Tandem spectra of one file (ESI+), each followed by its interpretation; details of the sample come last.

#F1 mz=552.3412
110.072[91] C5H8N3+ histidine immonium; 132.053[15] C5H7N3Na+; 133.039[19]; 156.078[150]; 157.079[11]; 160.049[54] C6H7N3NaO+; 178.061[205]; 179.067[20]; 412.251[15]; 413.260[9]; 415.283[107]; 416.285[39]; 430.267[17]; 433.294[23]; 448.275[15]; 488.296[14]; 489.303[8]; 489.386[9]; 494.342[36]; 506.306[73] C28H41N3NaO4+ (loss of C2H6O); 507.303[12]; 509.362[9]; 512.348[145]; 513.355[42]; 514.364[9]; 524.317[127] C28H43N3NaO5+ (loss of C2H4); 525.322[65]; 526.316[10]; 530.357[95]; 531.359[30]; 533.377[11]; 534.332[63] C30H45N3NaO4+ (loss of H2O); 535.333[18]; 549.398[16]; 550.408[11]; 552.343[999] precursor
Interpretation: Neutral formula C30H47N3O5 ([M+Na]+); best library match His-CDCA, SMILES CC(CCC(=O)NC(Cc1c[nH]cn1)C(=O)O)C1CCC2C3C(O)CC4CC(O)CCC4(C)C3CCC12C. A positional isomer or stereoisomer could give the same spectrum. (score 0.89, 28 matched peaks). Retention 4.1 min.

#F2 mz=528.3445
93.044[53] C5H5N2+; 110.071[603] C5H8N3+; 111.071[22]; 156.077[999] C6H10N3O2+; 157.082[58]; 227.174[24]; 339.269[28]; 448.334[23]; 466.349[27]; 494.338[136]; 495.348[45]; 510.338[62] C30H44N3O4+ (loss of H2O); 511.335[55]; 512.348[364]; 513.355[114]; 528.345[93] precursor
Interpretation: The ion is C30H46N3O5+. Likely class: Steroids and steroid derivatives. Estimated probability 0.96. Retention 3.7 min.

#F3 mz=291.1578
82.063[56]; 84.042[28]; 84.077[259]; 98.059[40] C5H8NO+; 98.973[22]; 100.039[58] C4H6NO2+; 100.073[145]; 102.094[24]; 110.061[31]; 112.112[101] C7H14N+; 114.922[31]; 126.093[23]; 127.086[135] C6H11N2O+; 128.072[386] C6H10NO2+; 129.074[28]; 140.008[26]; 153.062[27]; 156.102[999] C8H14NO2+; 157.101[27]; 187.027[22]; 188.959[24]; 215.024[28]; 233.057[29]; 236.875[25]; 242.932[21]
Interpretation: The ion is C12H23N2O6+. Estimated probability 0.99. Retention 3.2 min.

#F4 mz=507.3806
85.064[38]; 87.090[76]; 115.086[999] C5H11N2O+; 116.071[215] C5H10NO2+; 116.085[103]; 133.098[309] C5H13N2O2+; 135.117[47] C10H15+; 159.120[65]; 161.134[67] C12H17+; 175.148[65] C13H19+; 177.129[63] C12H17O+; 201.165[79] C15H21+; 211.149[41] C16H19+; 213.162[36]; 215.180[55] C16H23+; 217.164[37]; 229.160[51] C16H21O+; 239.182[43] C18H23+; 241.200[51]; 248.091[41] C13H14NO4+; 257.194[42] C18H25O+; 278.097[112]; 321.261[210]; 322.263[42]; 339.271[295]; 340.271[52]; 357.277[46]; 453.351[117] C29H45N2O2+ (loss of 3 H2O); 454.338[115] C29H44NO3+ (loss of 2 H2O + NH3); 455.337[36]; 471.360[256] C29H47N2O3+ (loss of 2 H2O); 472.357[163]; 473.356[54]; 489.374[200] C29H49N2O4+ (loss of H2O); 490.363[130]; 507.380[255] precursor
Interpretation: Ion C29H51N2O5+, likely [M+H]+ of C29H50N2O5; structure open. Likely class: Steroids and steroid derivatives. Estimated probability 0.94. Retention 3.6 min.
Possible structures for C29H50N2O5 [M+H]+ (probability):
  Ornithine-DCA, CC(CCC(=O)NC(CCCN)C(=O)O)C1CCC2C3CCC4CC(O)CCC4(C)C3CC(O)C12C (in silico): 9%
  CC(CCC(=O)NCCCC(N)C(=O)O)C1CCC2C3C(O)CC4CC(O)CCC4(C)C3CCC12C (in silico): 3%
  CC(CCC(=O)NCCCC(N)C(=O)O)C1CCC2C3CC(O)C4CC(O)CCC4(C)C3CCC12C (in silico): 3%
  none of these: 85%

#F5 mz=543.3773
84.080[21] C5H10N+; 110.070[36]; 129.101[8] C6H13N2O+; 130.087[6] C6H12NO2+ (*C(CCCCN)C(=O)O); 147.113[8] C6H15N2O2+ (*NC(CCCCN)C(=O)O); 152.067[10] C6H11NNaO2+; 159.117[6]; 170.093[133] C10H13NNa+; 171.093[5] C11H11N2+; 321.265[6] C17H37O5+; 339.268[5]; 466.340[6]; 482.362[31] C29H49NNaO3+ (loss of CH3NO2); 483.363[7]; 485.375[45]; 486.379[19]; 498.356[91] C29H49NNaO4+ (loss of CH3NO); 499.360[38]; 500.363[13]; 503.386[45]; 504.387[12]; 508.349[24]; 509.356[15]; 521.393[13]; 523.315[12]; 525.371[30] C30H50N2NaO4+ (loss of H2O); 526.358[135] C30H49NNaO5+ (loss of NH3); 527.356[48]; 528.364[10]; 541.329[18]; 543.377[999] precursor
Interpretation: C30H52N2O5, seen as [M+Na]+. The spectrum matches Lys-CDCA, OC(=O)C(CCCCN)NC(=O)CCC(C)C1CCC2C3C(O)CC4CC(O)CCC4(C)C3CCC12C (MSI level 2). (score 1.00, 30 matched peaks). Retention 4.3 min.

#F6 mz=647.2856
79.051[112]; 105.979[140] CNO5+; 110.071[148]; 122.026[407]; 130.046[127] C6H6F2N+; 158.112[93]; 175.122[106]; 175.150[182]; 177.130[109]; 185.136[132] C11H18FO+; 190.138[104]; 197.092[104]; 201.163[109] C15H21+; 215.188[104] C10H23N4O+; 217.166[158] C9H21N4O2+; 231.179[125] C13H24FO2+; 273.005[841]; 275.003[249]; 276.130[101]; 297.260[114]; 321.259[532]; 339.238[99]; 339.270[241]; 340.278[101]; 376.010[96]; 426.297[140]; 458.290[145]; 460.294[127]; 492.273[93]; 530.324[93]; 574.284[153] C29H38F2N5O5+ (loss of C2FNO); 611.269[999] C31H34F3N6O4+ (loss of 2 H2O); 612.262[330] C31H36F2N5O6+ (loss of H2FN); 613.269[171]; 629.271[309] C31H36F3N6O5+ (loss of H2O); 644.352[166]
Interpretation: Formula only (level 4): C31H37F3N6O6, [M+H]+. Retention 4.5 min.

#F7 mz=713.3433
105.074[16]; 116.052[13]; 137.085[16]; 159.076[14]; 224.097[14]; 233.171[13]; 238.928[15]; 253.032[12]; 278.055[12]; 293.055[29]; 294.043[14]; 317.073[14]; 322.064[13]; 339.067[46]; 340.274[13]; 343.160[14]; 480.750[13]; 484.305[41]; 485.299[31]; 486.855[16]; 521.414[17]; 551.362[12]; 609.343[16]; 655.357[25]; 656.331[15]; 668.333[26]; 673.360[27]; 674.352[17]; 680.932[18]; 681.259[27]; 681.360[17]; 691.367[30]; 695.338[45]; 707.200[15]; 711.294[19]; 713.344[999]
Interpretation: No confident match or formula. Retention 4.4 min.

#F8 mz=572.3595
80.945[55]; 85.061[61]; 119.049[75] C8H7O+; 121.105[46]; 123.041[60]; 136.076[713] C8H10NO+; 149.136[72]; 151.113[65] C10H15O+; 152.072[60] C8H10NO2+; 159.119[84] C12H15+; 161.129[62]; 165.055[570] C9H9O3+; 173.134[75] C13H17+; 175.114[80] C12H15O+; 181.051[91] C9H9O4+; 182.083[999] C9H12NO3+; 183.087[111]; 185.133[74] C14H17+; 198.078[115] C9H12NO4+; 209.139[49] C9H21O5+; 211.156[107]; 213.161[74]; 218.161[48]; 255.182[73]; 320.238[63] C23H30N+; 337.254[236] C24H33O+; 338.252[53]; 339.262[90]; 355.268[67] C24H35O2+; 356.270[73]; 377.042[55]; 511.359[48]; 518.326[89] C33H44NO4+ (loss of 3 H2O); 536.330[74]; 536.353[73]; 554.353[55] C33H48NO6+ (loss of H2O)
Interpretation: Ion C33H50NO7+, likely [M+H]+ of C33H49NO7; structure open. Estimated probability 0.90. Retention 4.6 min.
Possible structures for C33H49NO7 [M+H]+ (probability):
  Tyr-aMCA, CC(CCC(=O)NC(Cc1ccc(O)cc1)C(=O)O)C1CCC2C3C(O)C(O)C4CC(O)CCC4(C)C3CCC12C (in silico): 7%
  Tyr-CA, CC(CCC(=O)NC(Cc1ccc(O)cc1)C(=O)O)C1CCC2C3C(O)CC4CC(O)CCC4(C)C3CC(O)C12C: 3%
  none of these: 90%

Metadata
Instrument: maXis
Run details: material: synthetic conjugated bile acid mixture (bile acids CA, CDCA, DCA, HDCA, UDCA, muricholic acids with amino acids); run type: standard; method: maXis Q-ToF LC-MS/MS
Title: Synthetic Conjugated Bile Acid Mixtures qtof
